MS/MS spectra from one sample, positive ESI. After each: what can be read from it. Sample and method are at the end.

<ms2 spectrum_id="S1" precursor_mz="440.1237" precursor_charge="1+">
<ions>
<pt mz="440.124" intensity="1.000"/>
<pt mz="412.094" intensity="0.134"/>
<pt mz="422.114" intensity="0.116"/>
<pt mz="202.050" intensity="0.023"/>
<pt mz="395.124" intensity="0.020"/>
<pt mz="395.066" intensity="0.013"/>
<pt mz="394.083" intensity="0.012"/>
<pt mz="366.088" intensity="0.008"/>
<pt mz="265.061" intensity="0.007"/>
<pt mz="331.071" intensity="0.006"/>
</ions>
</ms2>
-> Likely formula C25H17N3O5 ([M+H]+, ion C25H18N3O5+). It comes off at 4557 s.
Fragment ions: 202.050 = C11H8NO3+; 265.061 = C15H9N2O3+; 331.071 = C19H11N2O4+; 366.088 = C22H12N3O3+ (loss of C3H6O2); 394.083 = C23H12N3O4+ (loss of C2H6O); 395.124 = C24H17N3O3+•; 412.094 = C23H14N3O5+ (loss of C2H4); 422.114 = C25H16N3O4+ (loss of H2O); 440.124 = precursor

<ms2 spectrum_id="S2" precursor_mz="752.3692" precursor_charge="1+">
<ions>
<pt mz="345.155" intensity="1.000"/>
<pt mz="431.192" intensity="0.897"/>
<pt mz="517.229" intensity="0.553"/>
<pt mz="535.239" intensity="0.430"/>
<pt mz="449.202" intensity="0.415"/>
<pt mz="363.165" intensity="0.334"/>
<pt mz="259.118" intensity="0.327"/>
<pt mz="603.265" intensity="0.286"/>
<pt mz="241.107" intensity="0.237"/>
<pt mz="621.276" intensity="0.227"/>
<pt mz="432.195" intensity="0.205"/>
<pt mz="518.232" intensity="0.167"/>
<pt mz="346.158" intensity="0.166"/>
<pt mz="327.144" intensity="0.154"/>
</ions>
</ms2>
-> Likely formula C34H54O17 ([M+NH4]+, ion C34H58NO17+). Likely class: Carboxylic acids and derivatives. It comes off at 4567 s.
Fragment ions: 241.107 = C12H17O5+; 259.118 = C12H19O6+; 327.144 = C16H23O7+; 345.155 = C16H25O8+; 363.165 = C16H27O9+; 431.192 = C20H31O10+; 449.202 = C20H33O11+; 517.229 = C24H37O12+; 535.239 = C24H39O13+; 603.265 = C28H43O14+; 621.276 = C28H45O15+
Possible structures for C34H54O17 [M+NH4]+ (probability): 0.16 CCOC(=O)CC(C)OC(=O)CC(C)OC(=O)CC(C)OC(=O)CC(C)OC(=O)CC(C)OC(=O)CC(C)OC(=O)CC(C)OC(=O)CC(C)O (in silico); 0.84 other

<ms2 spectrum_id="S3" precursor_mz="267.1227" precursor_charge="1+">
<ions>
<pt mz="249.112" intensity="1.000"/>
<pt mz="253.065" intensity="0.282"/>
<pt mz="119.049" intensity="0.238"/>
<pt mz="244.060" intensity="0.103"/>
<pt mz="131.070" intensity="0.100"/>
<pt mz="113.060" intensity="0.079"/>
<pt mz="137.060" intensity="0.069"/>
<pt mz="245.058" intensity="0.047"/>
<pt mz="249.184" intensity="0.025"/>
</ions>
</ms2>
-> Composition C14H19O5+; not identified further. Likely class: Benzene and substituted derivatives. It comes off at 4589 s.
Fragment ions: 113.060 = C6H9O2+; 119.049 = C8H7O+; 131.070 = C6H11O3+; 137.060 = C8H9O2+; 249.112 = C14H17O4+ (loss of H2O)

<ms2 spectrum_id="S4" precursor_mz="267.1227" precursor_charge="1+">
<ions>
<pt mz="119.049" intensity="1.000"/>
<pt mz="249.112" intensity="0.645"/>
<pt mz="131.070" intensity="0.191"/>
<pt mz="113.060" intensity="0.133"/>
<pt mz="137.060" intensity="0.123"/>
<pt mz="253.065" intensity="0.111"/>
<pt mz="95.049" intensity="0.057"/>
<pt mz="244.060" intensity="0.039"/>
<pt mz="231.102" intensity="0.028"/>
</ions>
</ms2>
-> Composition C14H19O5+; not identified further. Likely class: Benzene and substituted derivatives. It comes off at 4664 s.
Fragment ions: 95.049 = C6H7O+; 113.060 = C6H9O2+; 119.049 = C8H7O+; 131.070 = C6H11O3+; 137.060 = C8H9O2+; 249.112 = C14H17O4+ (loss of H2O)

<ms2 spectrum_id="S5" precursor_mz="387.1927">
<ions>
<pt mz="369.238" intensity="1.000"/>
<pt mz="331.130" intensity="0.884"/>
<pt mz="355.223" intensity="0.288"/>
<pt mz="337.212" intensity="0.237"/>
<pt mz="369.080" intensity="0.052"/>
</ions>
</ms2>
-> Unknown. It comes off at 4666 s.

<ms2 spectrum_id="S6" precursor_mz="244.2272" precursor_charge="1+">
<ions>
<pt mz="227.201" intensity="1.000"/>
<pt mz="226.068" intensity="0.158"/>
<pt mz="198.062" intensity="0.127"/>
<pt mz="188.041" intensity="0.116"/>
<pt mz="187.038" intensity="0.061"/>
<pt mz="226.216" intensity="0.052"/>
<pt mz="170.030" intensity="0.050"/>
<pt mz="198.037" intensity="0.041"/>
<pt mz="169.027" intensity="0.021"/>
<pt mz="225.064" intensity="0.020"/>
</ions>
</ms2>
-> Composition C14H30NO2+; not identified further. It comes off at 4679 s.
Fragment ions: 226.216 = C14H28NO+ (loss of H2O); 227.201 = C14H27O2+ (loss of NH3)

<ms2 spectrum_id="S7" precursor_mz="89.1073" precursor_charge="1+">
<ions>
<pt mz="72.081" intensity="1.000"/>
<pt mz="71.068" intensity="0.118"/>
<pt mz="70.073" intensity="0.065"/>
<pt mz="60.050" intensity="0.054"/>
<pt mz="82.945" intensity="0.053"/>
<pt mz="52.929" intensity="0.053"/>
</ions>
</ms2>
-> Likely formula C4H12N2 ([M+H]+, ion C4H13N2+). Likely class: Organonitrogen compounds. It comes off at 5032 s.
Fragment ions: 72.081 = C4H10N+ (loss of NH3)
Possible structures for C4H12N2 [M+H]+ (probability): 0.47 Putrescine, NCCCCN; 0.05 1,1-Dimethylethylenediamine, CN(C)CCN; 0.48 other

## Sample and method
Source given for the study: environmental samples
Instrument: LTQ Orbitrap Velos Pro
This injection: microcosm type: biotic; time: day 14; treatment: DBNPA biocide; setting: Alex Branch stream; health: hydraulic fracturing impacted; material: stream water
Data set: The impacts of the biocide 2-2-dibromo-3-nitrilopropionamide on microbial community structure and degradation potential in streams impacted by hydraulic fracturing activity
